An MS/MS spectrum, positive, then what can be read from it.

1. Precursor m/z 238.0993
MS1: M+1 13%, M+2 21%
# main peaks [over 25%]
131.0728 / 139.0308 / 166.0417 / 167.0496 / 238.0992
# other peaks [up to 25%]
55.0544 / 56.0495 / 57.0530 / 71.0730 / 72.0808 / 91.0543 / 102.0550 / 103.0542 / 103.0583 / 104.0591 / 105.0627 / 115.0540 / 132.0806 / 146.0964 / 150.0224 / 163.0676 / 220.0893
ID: Composition C13H17ClNO+; not identified further. Elutes at 404 s. Energy setting: 35.
Assigned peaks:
- 55.0544 = C4H7+
- 56.0495 = C3H6N+
- 72.0808 = C4H10N+
- 91.0543 = C7H7+
- 103.0542 = C8H7+
- 115.0540 = C9H7+
- 131.0728 = C9H9N+•
- 132.0806 = C9H10N+
- 139.0308 = C8H8Cl+ (loss of C5H9NO)
- 146.0964 = C10H12N+ (loss of C3H5ClO)
- 150.0224 = C9H7Cl+•
- 166.0417 = C9H9ClN+ (loss of C4H8O)
- 167.0496 = C9H10ClN+•
- 220.0893 = C13H15ClN+ (loss of H2O)
- 238.0992 = C13H17ClNO+ (precursor)

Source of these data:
Mass spectrometer: Thermo Orbitrap ID-X tribrid
Run type: pooled QC
Run details: material: Blood (plasma); chromatography: Reversed phase; Thermo Accucore C18 (100 2.1mm, 2.6um)
Project: Metabolomics of COVID patients
